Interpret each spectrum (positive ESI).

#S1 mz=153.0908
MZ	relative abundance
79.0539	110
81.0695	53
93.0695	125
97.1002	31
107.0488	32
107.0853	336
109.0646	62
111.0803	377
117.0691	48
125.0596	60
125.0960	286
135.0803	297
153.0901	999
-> Ion formula C9H13O2+; adduct and structure open. (p = 1.00). Elutes at 14.8 min.
Peaks: m/z 79.0539 C6H7+ loss of C3H6O2 | m/z 81.0695 C6H9+ loss of C3H4O2 | m/z 93.0695 C7H9+ loss of C2H4O2 | m/z 97.1002 C7H13+ loss of C2O2 | m/z 107.0488 C7H7O+ loss of C2H6O | m/z 107.0853 C8H11+ loss of CH2O2 | m/z 109.0646 C7H9O+ loss of C2H4O | m/z 111.0803 C7H11O+ loss of C2H2O | m/z 117.0691 C9H9+ loss of 2 H2O | m/z 125.0596 C7H9O2+ loss of C2H4 | m/z 125.0960 C8H13O+ loss of CO | m/z 135.0803 C9H11O+ loss of H2O | m/z 153.0901 C9H13O2+ (precursor)

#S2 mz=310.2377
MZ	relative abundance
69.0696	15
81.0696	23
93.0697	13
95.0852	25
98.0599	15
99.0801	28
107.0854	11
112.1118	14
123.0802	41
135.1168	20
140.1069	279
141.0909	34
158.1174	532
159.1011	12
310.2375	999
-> Ion formula C18H32NO3+; adduct and structure open. (p = 0.99). Elutes at 14.6 min.
Peaks: m/z 81.0696 C6H9+ | m/z 95.0852 C7H11+ | m/z 99.0801 C6H11O+ | m/z 123.0802 C8H11O+ loss of C10H21NO2 | m/z 140.1069 C8H14NO+ loss of C10H18O2 | m/z 141.0909 C8H13O2+ loss of C10H19NO | m/z 158.1174 C8H16NO2+ loss of C10H16O | m/z 310.2375 C18H32NO3+ (precursor)

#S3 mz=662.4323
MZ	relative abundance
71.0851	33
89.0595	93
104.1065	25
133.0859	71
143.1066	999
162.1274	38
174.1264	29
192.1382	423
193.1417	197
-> Ion formula C30H64NO14+; adduct and structure open. Likely class: Fatty Acyls. (p = 1.00). Elutes at 13.2 min.
Peaks: m/z 89.0595 C4H9O2+ | m/z 133.0859 C6H13O3+ | m/z 143.1066 C8H15O2+ | m/z 192.1382 C12H18NO+

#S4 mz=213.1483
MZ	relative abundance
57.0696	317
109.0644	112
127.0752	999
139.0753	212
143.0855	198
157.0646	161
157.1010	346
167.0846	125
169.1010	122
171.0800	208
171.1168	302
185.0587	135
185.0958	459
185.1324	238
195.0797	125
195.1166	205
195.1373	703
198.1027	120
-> Likely formula C12H20O3 ([M+H]+, ion C12H21O3+). (p = 0.94). Elutes at 13.7 min.
Peaks: m/z 57.0696 C4H9+ loss of C8H12O3 | m/z 109.0644 C7H9O+ loss of C5H12O2 | m/z 127.0752 C7H11O2+ loss of C5H10O | m/z 139.0753 C8H11O2+ loss of C4H10O | m/z 143.0855 C11H11+ loss of CH10O3 | m/z 195.1373 C12H19O2+ loss of H2O

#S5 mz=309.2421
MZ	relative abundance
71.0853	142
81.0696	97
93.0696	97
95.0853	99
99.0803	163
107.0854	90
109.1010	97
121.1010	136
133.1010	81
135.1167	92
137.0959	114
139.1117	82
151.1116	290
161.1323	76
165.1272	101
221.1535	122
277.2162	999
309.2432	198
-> Ion formula C19H33O3+; adduct and structure open. Likely class: Fatty Acyls. Possibly formed in the source. (p = 1.00). Elutes at 16.3 min.
Peaks: m/z 71.0853 C5H11+ | m/z 81.0696 C6H9+ | m/z 93.0696 C7H9+ | m/z 95.0853 C7H11+ | m/z 99.0803 C6H11O+ | m/z 107.0854 C8H11+ | m/z 109.1010 C8H13+ | m/z 121.1010 C9H13+ loss of C10H20O3 | m/z 133.1010 C10H13+ loss of C9H20O3 | m/z 135.1167 C10H15+ loss of C9H18O3 | m/z 137.0959 C9H13O+ loss of C10H20O2 | m/z 139.1117 C9H15O+ loss of C10H18O2 | m/z 151.1116 C10H15O+ loss of C9H18O2 | m/z 161.1323 C12H17+ loss of C7H16O3 | m/z 165.1272 C11H17O+ loss of C8H16O2 | m/z 221.1535 C14H21O2+ loss of C5H12O | m/z 277.2162 C18H29O2+ loss of CH4O | m/z 309.2432 C19H33O3+ (precursor)

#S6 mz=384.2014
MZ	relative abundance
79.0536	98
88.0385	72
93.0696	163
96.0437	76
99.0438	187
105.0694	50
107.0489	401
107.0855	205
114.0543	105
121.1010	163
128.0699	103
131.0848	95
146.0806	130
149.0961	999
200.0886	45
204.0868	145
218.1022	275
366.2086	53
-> Ion formula C19H30NO7+; adduct and structure open. (p = 0.95). Elutes at 15.3 min.
Peaks: m/z 79.0536 C6H7+ | m/z 88.0385 C3H6NO2+ | m/z 93.0696 C7H9+ | m/z 96.0437 C5H6NO+ | m/z 99.0438 C5H7O2+ | m/z 105.0694 C8H9+ | m/z 107.0489 C7H7O+ | m/z 107.0855 C8H11+ | m/z 114.0543 C5H8NO2+ | m/z 121.1010 C9H13+ | m/z 128.0699 C6H10NO2+ | m/z 131.0848 C10H11+ | m/z 146.0806 C6H12NO3+ | m/z 149.0961 C10H13O+ | m/z 204.0868 C8H14NO5+ loss of C11H16O2 | m/z 218.1022 C9H16NO5+ loss of C10H14O2

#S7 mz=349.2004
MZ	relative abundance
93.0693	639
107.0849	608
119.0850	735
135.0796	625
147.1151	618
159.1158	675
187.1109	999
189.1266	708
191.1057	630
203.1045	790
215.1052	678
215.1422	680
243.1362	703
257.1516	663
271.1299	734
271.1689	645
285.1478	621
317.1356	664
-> Ion formula C20H29O5+; adduct and structure open. (p = 0.99). Elutes at 15.2 min.
Peaks: m/z 93.0693 C7H9+ | m/z 107.0849 C8H11+ | m/z 119.0850 C9H11+ | m/z 135.0796 C9H11O+ | m/z 159.1158 C12H15+ loss of C8H14O5 | m/z 187.1109 C13H15O+ loss of C7H14O4 | m/z 189.1266 C13H17O+ loss of C7H12O4 | m/z 191.1057 C12H15O2+ loss of C8H14O3 | m/z 215.1422 C15H19O+ loss of C5H10O4 | m/z 271.1689 C18H23O2+ loss of C2H6O3 | m/z 285.1478 C18H21O3+ loss of C2H8O2

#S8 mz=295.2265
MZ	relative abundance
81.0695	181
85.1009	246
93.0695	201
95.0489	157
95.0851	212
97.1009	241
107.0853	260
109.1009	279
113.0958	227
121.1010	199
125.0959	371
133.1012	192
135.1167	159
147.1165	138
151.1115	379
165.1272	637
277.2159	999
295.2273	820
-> Ion formula C18H31O3+; adduct and structure open. (p = 1.00). Elutes at 13.5 min.
Peaks: m/z 81.0695 C6H9+ | m/z 85.1009 C6H13+ | m/z 93.0695 C7H9+ | m/z 95.0489 C6H7O+ | m/z 95.0851 C7H11+ | m/z 97.1009 C7H13+ loss of C11H18O3 | m/z 107.0853 C8H11+ loss of C10H20O3 | m/z 109.1009 C8H13+ loss of C10H18O3 | m/z 113.0958 C7H13O+ loss of C11H18O2 | m/z 121.1010 C9H13+ loss of C9H18O3 | m/z 125.0959 C8H13O+ loss of C10H18O2 | m/z 133.1012 C10H13+ loss of C8H18O3 | m/z 135.1167 C10H15+ loss of C8H16O3 | m/z 147.1165 C11H15+ loss of C7H16O3 | m/z 151.1115 C10H15O+ loss of C8H16O2 | m/z 165.1272 C11H17O+ loss of C7H14O2 | m/z 277.2159 C18H29O2+ loss of H2O | m/z 295.2273 C18H31O3+ (precursor)

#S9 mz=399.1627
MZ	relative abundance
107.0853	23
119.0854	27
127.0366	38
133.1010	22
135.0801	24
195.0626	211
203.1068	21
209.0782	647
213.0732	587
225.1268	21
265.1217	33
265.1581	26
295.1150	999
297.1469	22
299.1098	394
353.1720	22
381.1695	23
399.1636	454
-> Likely formula C17H28O9 ([M+Na]+, ion C17H28NaO9+). Likely class: Carboxylic acids and derivatives. (p = 0.98). Elutes at 11.9 min.
Ranked candidates for C17H28O9 [M+Na]+: COC(=O)CC(C)OC(=O)CC(C)OC(=O)CC(C)OC(=O)CC(C)O (in silico) (20%) | none of these (80%)
Peaks: m/z 195.0626 C8H12NaO4+ | m/z 209.0782 C9H14NaO4+ loss of C8H14O5 | m/z 213.0732 C8H14NaO5+ loss of C9H14O4 | m/z 295.1150 C13H20NaO6+ loss of C4H8O3 | m/z 299.1098 C12H20NaO7+ loss of C5H8O2 | m/z 399.1636 C17H28NaO9+ (precursor)

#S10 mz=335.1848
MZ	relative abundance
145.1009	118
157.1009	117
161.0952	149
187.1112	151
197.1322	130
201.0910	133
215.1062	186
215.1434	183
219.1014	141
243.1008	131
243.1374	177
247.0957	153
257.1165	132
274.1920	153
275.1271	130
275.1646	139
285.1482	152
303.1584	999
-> Ion formula C19H27O5+; adduct and structure open. (p = 0.99). Elutes at 13.5 min.
Peaks: m/z 145.1009 C11H13+ loss of C8H14O5 | m/z 157.1009 C12H13+ loss of C7H14O5 | m/z 161.0952 C11H13O+ loss of C8H14O4 | m/z 187.1112 C13H15O+ loss of C6H12O4 | m/z 197.1322 C15H17+ loss of C4H10O5 | m/z 201.0910 C13H13O2+ loss of C6H14O3 | m/z 215.1062 C14H15O2+ loss of C5H12O3 | m/z 215.1434 C15H19O+ loss of C4H8O4 | m/z 219.1014 C13H15O3+ loss of C6H12O2 | m/z 243.1374 C16H19O2+ loss of C3H8O3 | m/z 247.0957 C14H15O4+ loss of C5H12O | m/z 257.1165 C16H17O3+ loss of C3H10O2 | m/z 274.1920 C18H26O2+• | m/z 275.1271 C16H19O4+ loss of C3H8O | m/z 275.1646 C17H23O3+ loss of C2H4O2 | m/z 285.1482 C18H21O3+ loss of CH6O2 | m/z 303.1584 C18H23O4+ loss of CH4O

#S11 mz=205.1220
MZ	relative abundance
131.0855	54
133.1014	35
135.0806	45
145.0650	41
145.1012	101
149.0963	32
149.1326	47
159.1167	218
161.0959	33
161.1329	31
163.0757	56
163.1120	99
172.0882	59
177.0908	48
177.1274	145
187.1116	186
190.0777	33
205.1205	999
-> Ion formula C13H17O2+; adduct and structure open. (p = 1.00). Elutes at 14.6 min.
Peaks: m/z 131.0855 C10H11+ loss of C3H6O2 | m/z 133.1014 C10H13+ loss of C3H4O2 | m/z 135.0806 C9H11O+ loss of C4H6O | m/z 145.0650 C10H9O+ loss of C3H8O | m/z 145.1012 C11H13+ loss of C2H4O2 | m/z 149.0963 C10H13O+ loss of C3H4O | m/z 149.1326 C11H17+ loss of C2O2 | m/z 159.1167 C12H15+ loss of CH2O2 | m/z 161.0959 C11H13O+ loss of C2H4O | m/z 161.1329 C12H17+ loss of CO2 | m/z 163.0757 C10H11O2+ loss of C3H6 | m/z 163.1120 C11H15O+ loss of C2H2O | m/z 172.0882 C12H12O+• | m/z 177.0908 C11H13O2+ loss of C2H4 | m/z 177.1274 C12H17O+ loss of CO | m/z 187.1116 C13H15O+ loss of H2O | m/z 205.1205 C13H17O2+ (precursor)

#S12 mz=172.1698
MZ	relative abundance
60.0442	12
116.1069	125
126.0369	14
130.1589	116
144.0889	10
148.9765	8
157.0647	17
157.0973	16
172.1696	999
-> Likely formula C10H21NO ([M+H]+, ion C10H22NO+). Likely class: Carboxylic acids and derivatives. (p = 0.96). Elutes at 13.1 min.
Ranked candidates for C10H21NO [M+H]+: N,N-Dibutylacetamide, CCCCN(CCCC)C(C)=O (17%) | none of these (83%)
Peaks: m/z 60.0442 C2H6NO+ loss of C8H16 | m/z 116.1069 C6H14NO+ loss of C4H8 | m/z 130.1589 C8H20N+ loss of C2H2O | m/z 172.1696 C10H22NO+ (precursor)

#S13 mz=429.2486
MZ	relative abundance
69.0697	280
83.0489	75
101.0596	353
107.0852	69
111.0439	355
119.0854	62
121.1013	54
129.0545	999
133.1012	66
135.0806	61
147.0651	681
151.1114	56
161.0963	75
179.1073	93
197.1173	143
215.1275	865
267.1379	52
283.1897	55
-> Ion formula C22H37O8+; adduct and structure open. (p = 0.99). Elutes at 14.7 min.
Peaks: m/z 69.0697 C5H9+ | m/z 83.0489 C5H7O+ | m/z 101.0596 C5H9O2+ | m/z 107.0852 C8H11+ | m/z 111.0439 C6H7O2+ | m/z 119.0854 C9H11+ | m/z 121.1013 C9H13+ | m/z 129.0545 C6H9O3+ | m/z 133.1012 C10H13+ | m/z 135.0806 C9H11O+ | m/z 147.0651 C6H11O4+ | m/z 151.1114 C10H15O+ | m/z 161.0963 C11H13O+ | m/z 179.1073 C11H15O2+ | m/z 197.1173 C11H17O3+ | m/z 215.1275 C11H19O4+ | m/z 283.1897 C16H27O4+ loss of C6H10O4

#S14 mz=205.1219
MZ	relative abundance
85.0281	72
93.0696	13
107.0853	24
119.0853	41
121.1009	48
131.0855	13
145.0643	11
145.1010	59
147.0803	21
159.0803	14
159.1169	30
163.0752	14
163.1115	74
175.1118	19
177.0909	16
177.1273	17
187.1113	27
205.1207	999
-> Ion formula C13H17O2+; adduct and structure open. (p = 1.00). Elutes at 12.2 min.
Peaks: m/z 85.0281 C4H5O2+ loss of C9H12 | m/z 93.0696 C7H9+ loss of C6H8O2 | m/z 107.0853 C8H11+ loss of C5H6O2 | m/z 119.0853 C9H11+ loss of C4H6O2 | m/z 121.1009 C9H13+ loss of C4H4O2 | m/z 131.0855 C10H11+ loss of C3H6O2 | m/z 145.0643 C10H9O+ loss of C3H8O | m/z 145.1010 C11H13+ loss of C2H4O2 | m/z 147.0803 C10H11O+ loss of C3H6O | m/z 159.0803 C11H11O+ loss of C2H6O | m/z 159.1169 C12H15+ loss of CH2O2 | m/z 163.0752 C10H11O2+ loss of C3H6 | m/z 163.1115 C11H15O+ loss of C2H2O | m/z 175.1118 C12H15O+ loss of CH2O | m/z 177.0909 C11H13O2+ loss of C2H4 | m/z 177.1273 C12H17O+ loss of CO | m/z 187.1113 C13H15O+ loss of H2O | m/z 205.1207 C13H17O2+ (precursor)

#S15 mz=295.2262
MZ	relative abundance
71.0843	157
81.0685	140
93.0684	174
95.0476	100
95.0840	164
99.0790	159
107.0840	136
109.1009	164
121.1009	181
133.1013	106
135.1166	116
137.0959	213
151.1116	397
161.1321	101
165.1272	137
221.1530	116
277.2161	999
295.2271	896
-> Ion formula C18H31O3+; adduct and structure open. (p = 1.00). Elutes at 14.8 min.
Peaks: m/z 109.1009 C8H13+ loss of C10H18O3 | m/z 121.1009 C9H13+ loss of C9H18O3 | m/z 133.1013 C10H13+ loss of C8H18O3 | m/z 135.1166 C10H15+ loss of C8H16O3 | m/z 137.0959 C9H13O+ loss of C9H18O2 | m/z 151.1116 C10H15O+ loss of C8H16O2 | m/z 161.1321 C12H17+ loss of C6H14O3 | m/z 165.1272 C11H17O+ loss of C7H14O2 | m/z 221.1530 C14H21O2+ loss of C4H10O | m/z 277.2161 C18H29O2+ loss of H2O | m/z 295.2271 C18H31O3+ (precursor)

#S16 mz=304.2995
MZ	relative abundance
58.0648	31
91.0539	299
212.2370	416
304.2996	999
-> Ion formula C21H38N+; adduct and structure open. Likely class: Benzene and substituted derivatives. (p = 1.00). Elutes at 15.8 min.
Peaks: m/z 58.0648 C3H8N+ | m/z 91.0539 C7H7+ | m/z 212.2370 C14H30N+ loss of C7H8 | m/z 304.2996 C21H38N+ (precursor)

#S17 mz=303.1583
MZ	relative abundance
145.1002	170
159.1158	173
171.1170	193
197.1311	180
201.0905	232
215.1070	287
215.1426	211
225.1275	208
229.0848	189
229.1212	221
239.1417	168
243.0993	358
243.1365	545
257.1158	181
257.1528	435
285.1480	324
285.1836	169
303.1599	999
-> Ion formula C18H23O4+; adduct and structure open. (p = 0.99). Elutes at 12.2 min.
Peaks: m/z 145.1002 C11H13+ loss of C7H10O4 | m/z 159.1158 C12H15+ loss of C6H8O4 | m/z 171.1170 C13H15+ loss of C5H8O4 | m/z 201.0905 C13H13O2+ loss of C5H10O2 | m/z 215.1070 C14H15O2+ loss of C4H8O2 | m/z 215.1426 C15H19O+ loss of C3H4O3 | m/z 225.1275 C16H17O+ loss of C2H6O3 | m/z 229.0848 C14H13O3+ loss of C4H10O | m/z 229.1212 C15H17O2+ loss of C3H6O2 | m/z 239.1417 C17H19O+ loss of CH2O2 + H2O | m/z 243.1365 C16H19O2+ loss of C2H4O2 | m/z 257.1158 C16H17O3+ loss of C2H6O | m/z 257.1528 C17H21O2+ loss of CH2O2 | m/z 285.1480 C18H21O3+ loss of H2O | m/z 303.1599 C18H23O4+ (precursor)

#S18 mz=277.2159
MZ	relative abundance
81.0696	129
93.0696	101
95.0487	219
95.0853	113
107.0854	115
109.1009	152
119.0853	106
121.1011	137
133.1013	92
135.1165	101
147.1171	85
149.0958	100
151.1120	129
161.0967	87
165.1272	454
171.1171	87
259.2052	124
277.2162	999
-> Ion formula C18H29O2+; adduct and structure open. (p = 1.00). Elutes at 16.4 min.
Peaks: m/z 81.0696 C6H9+ loss of C12H20O2 | m/z 93.0696 C7H9+ loss of C11H20O2 | m/z 95.0487 C6H7O+ loss of C12H22O | m/z 95.0853 C7H11+ loss of C11H18O2 | m/z 107.0854 C8H11+ loss of C10H18O2 | m/z 109.1009 C8H13+ loss of C10H16O2 | m/z 119.0853 C9H11+ loss of C9H18O2 | m/z 121.1011 C9H13+ loss of C9H16O2 | m/z 133.1013 C10H13+ loss of C8H16O2 | m/z 135.1165 C10H15+ loss of C8H14O2 | m/z 147.1171 C11H15+ loss of C7H14O2 | m/z 149.0958 C10H13O+ loss of C8H16O | m/z 151.1120 C10H15O+ loss of C8H14O | m/z 161.0967 C11H13O+ loss of C7H16O | m/z 165.1272 C11H17O+ loss of C7H12O | m/z 259.2052 C18H27O+ loss of H2O | m/z 277.2162 C18H29O2+ (precursor)

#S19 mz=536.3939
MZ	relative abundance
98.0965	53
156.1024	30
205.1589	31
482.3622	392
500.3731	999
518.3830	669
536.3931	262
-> Ion formula C31H54NO6+; adduct and structure open. (p = 0.99). Elutes at 14.3 min.
Peaks: m/z 98.0965 C6H12N+ | m/z 482.3622 C31H48NO3+ loss of 3 H2O | m/z 500.3731 C31H50NO4+ loss of 2 H2O | m/z 518.3830 C31H52NO5+ loss of H2O | m/z 536.3931 C31H54NO6+ (precursor)

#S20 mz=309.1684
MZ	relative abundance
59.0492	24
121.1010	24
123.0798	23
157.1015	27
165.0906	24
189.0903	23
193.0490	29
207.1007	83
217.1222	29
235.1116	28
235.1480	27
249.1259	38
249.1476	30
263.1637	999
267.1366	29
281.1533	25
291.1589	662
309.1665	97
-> Likely formula C17H24O5 ([M+H]+, ion C17H25O5+). (p = 0.91). Elutes at 15.1 min.
Peaks: m/z 207.1007 C12H15O3+ loss of C5H10O2 | m/z 263.1637 C16H23O3+ loss of CH2O2 | m/z 291.1589 C17H23O4+ loss of H2O | m/z 309.1665 C17H25O5+ (precursor)

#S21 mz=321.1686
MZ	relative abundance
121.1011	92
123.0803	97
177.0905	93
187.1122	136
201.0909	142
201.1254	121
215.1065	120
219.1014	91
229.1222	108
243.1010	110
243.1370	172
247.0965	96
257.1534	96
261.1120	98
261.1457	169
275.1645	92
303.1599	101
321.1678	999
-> Ion formula C18H25O5+; adduct and structure open. (p = 0.99). Elutes at 12.1 min.
Peaks: m/z 121.1011 C9H13+ | m/z 123.0803 C8H11O+ loss of C10H14O4 | m/z 177.0905 C11H13O2+ loss of C7H12O3 | m/z 187.1122 C13H15O+ loss of C5H10O4 | m/z 201.0909 C13H13O2+ loss of C5H12O3 | m/z 215.1065 C14H15O2+ loss of C4H10O3 | m/z 219.1014 C13H15O3+ loss of C5H10O2 | m/z 229.1222 C15H17O2+ loss of C3H8O3 | m/z 243.1010 C15H15O3+ loss of C3H10O2 | m/z 243.1370 C16H19O2+ loss of C2H6O3 | m/z 247.0965 C14H15O4+ loss of C4H10O | m/z 257.1534 C17H21O2+ loss of CH2O2 + H2O | m/z 261.1120 C15H17O4+ loss of C3H8O | m/z 275.1645 C17H23O3+ loss of CH2O2 | m/z 303.1599 C18H23O4+ loss of H2O | m/z 321.1678 C18H25O5+ (precursor)

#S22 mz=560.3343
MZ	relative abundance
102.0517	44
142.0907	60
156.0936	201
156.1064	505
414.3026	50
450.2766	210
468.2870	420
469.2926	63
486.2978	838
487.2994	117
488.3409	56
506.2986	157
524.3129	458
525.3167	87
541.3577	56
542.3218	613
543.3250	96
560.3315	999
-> Level 4: C28H50NO8P | [M+H]+. Elutes at 11.7 min.
Peaks: m/z 450.2766 C25H41NO4P+ loss of C3H10O4 | m/z 468.2870 C25H43NO5P+ loss of C3H8O3 | m/z 486.2978 C25H45NO6P+ loss of C3H6O2 | m/z 524.3129 C28H47NO6P+ loss of 2 H2O | m/z 542.3218 C28H49NO7P+ loss of H2O | m/z 560.3315 C28H51NO8P+ (precursor)

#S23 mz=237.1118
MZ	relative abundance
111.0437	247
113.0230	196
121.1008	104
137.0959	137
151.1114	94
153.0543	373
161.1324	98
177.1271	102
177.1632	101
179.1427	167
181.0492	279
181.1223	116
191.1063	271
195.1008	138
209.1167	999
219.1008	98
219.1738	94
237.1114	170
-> Ion formula C13H17O4+; adduct and structure open. (p = 0.99). Elutes at 15.0 min.
Ranked candidates for C13H16O4 [M+H]+: CC1(C)CC(=O)C2=C(C1)OC1OC(=O)CC21C (10%) | CC1(C)CC(=O)C2=C(C1)OC1(CCC(=O)O1)C2 (6%) | none of these (84%)
Peaks: m/z 111.0437 C6H7O2+ loss of C7H10O2 | m/z 113.0230 C5H5O3+ loss of C8H12O | m/z 121.1008 C9H13+ loss of C4H4O4 | m/z 137.0959 C9H13O+ loss of C4H4O3 | m/z 151.1114 C10H15O+ loss of C3H2O3 | m/z 153.0543 C8H9O3+ loss of C5H8O | m/z 181.0492 C9H9O4+ loss of C4H8 | m/z 181.1223 C11H17O2+ loss of C2O2 | m/z 191.1063 C12H15O2+ loss of CH2O2 | m/z 195.1008 C11H15O3+ loss of C2H2O | m/z 209.1167 C12H17O3+ loss of CO | m/z 219.1008 C13H15O3+ loss of H2O | m/z 237.1114 C13H17O4+ (precursor)

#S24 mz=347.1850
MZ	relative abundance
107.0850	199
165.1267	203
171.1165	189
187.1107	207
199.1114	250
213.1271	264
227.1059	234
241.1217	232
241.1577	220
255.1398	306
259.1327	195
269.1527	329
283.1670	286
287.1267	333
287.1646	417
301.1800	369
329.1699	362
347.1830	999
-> Ion formula C20H27O5+; adduct and structure open. (p = 1.00). Elutes at 13.3 min.
Peaks: m/z 107.0850 C8H11+ | m/z 165.1267 C11H17O+ loss of C9H10O4 | m/z 171.1165 C13H15+ loss of C7H12O5 | m/z 187.1107 C13H15O+ loss of C7H12O4 | m/z 199.1114 C14H15O+ loss of C6H12O4 | m/z 213.1271 C15H17O+ loss of C5H10O4 | m/z 227.1059 C15H15O2+ loss of C5H12O3 | m/z 241.1217 C16H17O2+ loss of C4H10O3 | m/z 241.1577 C17H21O+ loss of C3H6O4 | m/z 259.1327 C16H19O3+ loss of C4H8O2 | m/z 269.1527 C18H21O2+ loss of C2H6O3 | m/z 287.1267 C17H19O4+ loss of C3H8O | m/z 287.1646 C18H23O3+ loss of C2H4O2 | m/z 301.1800 C19H25O3+ loss of CH2O2 | m/z 347.1830 C20H27O5+ (precursor)

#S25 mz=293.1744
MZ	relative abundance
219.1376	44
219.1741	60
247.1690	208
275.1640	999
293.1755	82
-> Likely formula C17H24O4 ([M+H]+, ion C17H25O4+). (p = 0.86). Elutes at 15.3 min.
Peaks: m/z 219.1376 C14H19O2+ loss of C3H6O2 | m/z 219.1741 C15H23O+ loss of C2H2O3 | m/z 247.1690 C16H23O2+ loss of CH2O2 | m/z 275.1640 C17H23O3+ loss of H2O | m/z 293.1755 C17H25O4+ (precursor)

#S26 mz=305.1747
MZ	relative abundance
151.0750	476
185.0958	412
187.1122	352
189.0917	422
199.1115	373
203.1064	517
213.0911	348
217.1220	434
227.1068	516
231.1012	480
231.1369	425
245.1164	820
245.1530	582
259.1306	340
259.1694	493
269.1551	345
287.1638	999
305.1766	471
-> Ion formula C18H25O4+; adduct and structure open. (p = 1.00). Elutes at 11.7 min.
Peaks: m/z 151.0750 C9H11O2+ loss of C9H14O2 | m/z 185.0958 C13H13O+ loss of C5H12O3 | m/z 187.1122 C13H15O+ loss of C5H10O3 | m/z 189.0917 C12H13O2+ loss of C6H12O2 | m/z 199.1115 C14H15O+ loss of C4H10O3 | m/z 203.1064 C13H15O2+ loss of C5H10O2 | m/z 217.1220 C14H17O2+ loss of C4H8O2 | m/z 227.1068 C15H15O2+ loss of C3H10O2 | m/z 231.1012 C14H15O3+ loss of C4H10O | m/z 231.1369 C15H19O2+ loss of C3H6O2 | m/z 245.1164 C15H17O3+ loss of C3H8O | m/z 245.1530 C16H21O2+ loss of C2H4O2 | m/z 259.1694 C17H23O2+ loss of CH2O2 | m/z 287.1638 C18H23O3+ loss of H2O | m/z 305.1766 C18H25O4+ (precursor)

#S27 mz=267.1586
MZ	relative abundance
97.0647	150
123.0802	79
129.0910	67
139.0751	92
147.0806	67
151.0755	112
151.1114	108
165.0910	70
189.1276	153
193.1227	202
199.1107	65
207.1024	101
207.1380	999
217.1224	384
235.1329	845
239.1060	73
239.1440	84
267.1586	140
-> Likely formula C15H22O4 ([M+H]+, ion C15H23O4+). (p = 0.81). Elutes at 12.2 min.
Peaks: m/z 97.0647 C6H9O+ loss of C9H14O3 | m/z 123.0802 C8H11O+ loss of C7H12O3 | m/z 129.0910 C7H13O2+ loss of C8H10O2 | m/z 139.0751 C8H11O2+ loss of C7H12O2 | m/z 147.0806 C10H11O+ loss of C5H12O3 | m/z 151.0755 C9H11O2+ loss of C6H12O2 | m/z 151.1114 C10H15O+ loss of C5H8O3 | m/z 165.0910 C10H13O2+ loss of C5H10O2 | m/z 189.1276 C13H17O+ loss of C2H6O3 | m/z 193.1227 C12H17O2+ loss of C3H6O2 | m/z 199.1107 C14H15O+ loss of CH8O3 | m/z 207.1380 C13H19O2+ loss of C2H4O2 | m/z 217.1224 C14H17O2+ loss of CH6O2 | m/z 235.1329 C14H19O3+ loss of CH4O | m/z 267.1586 C15H23O4+ (precursor)

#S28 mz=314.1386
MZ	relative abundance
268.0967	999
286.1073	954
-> Likely formula C18H19NO4 ([M+H]+, ion C18H20NO4+). (p = 0.78). Elutes at 16.0 min.
Ranked candidates for C18H19NO4 [M+H]+: Coumarin 314, CCOC(=O)c1cc2cc3c4c(c2oc1=O)CCCN4CCC3 (21%) | none of these (79%)
Peaks: m/z 268.0967 C16H14NO3+ loss of C2H6O | m/z 286.1073 C16H16NO4+ loss of C2H4

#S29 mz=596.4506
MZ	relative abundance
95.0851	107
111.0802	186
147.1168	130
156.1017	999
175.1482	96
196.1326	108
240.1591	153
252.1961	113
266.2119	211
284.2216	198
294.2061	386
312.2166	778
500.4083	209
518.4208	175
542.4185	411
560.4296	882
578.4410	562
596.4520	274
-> Likely formula C34H61NO7 ([M+H]+, ion C34H62NO7+). (p = 0.75). Elutes at 15.5 min.
Peaks: m/z 95.0851 C7H11+ | m/z 111.0802 C7H11O+ | m/z 147.1168 C11H15+ | m/z 156.1017 C8H14NO2+ | m/z 175.1482 C13H19+ | m/z 196.1326 C11H18NO2+ | m/z 240.1591 C13H22NO3+ | m/z 252.1961 C15H26NO2+ | m/z 266.2119 C16H28NO2+ | m/z 284.2216 C16H30NO3+ | m/z 294.2061 C17H28NO3+ | m/z 312.2166 C17H30NO4+ | m/z 500.4083 C32H54NO3+ loss of C2H8O4 | m/z 518.4208 C32H56NO4+ loss of C2H6O3 | m/z 542.4185 C34H56NO4+ loss of 3 H2O | m/z 560.4296 C34H58NO5+ loss of 2 H2O | m/z 578.4410 C34H60NO6+ loss of H2O | m/z 596.4520 C34H62NO7+ (precursor)

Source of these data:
Source given for the study: environmental samples
MS platform: Q Exactive
Preparation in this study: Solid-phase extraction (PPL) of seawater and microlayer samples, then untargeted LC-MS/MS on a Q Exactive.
Material: dissolved organic matter
Extract: solid-phase extraction (PPL)
Setting: seaspray mesocosm
Project: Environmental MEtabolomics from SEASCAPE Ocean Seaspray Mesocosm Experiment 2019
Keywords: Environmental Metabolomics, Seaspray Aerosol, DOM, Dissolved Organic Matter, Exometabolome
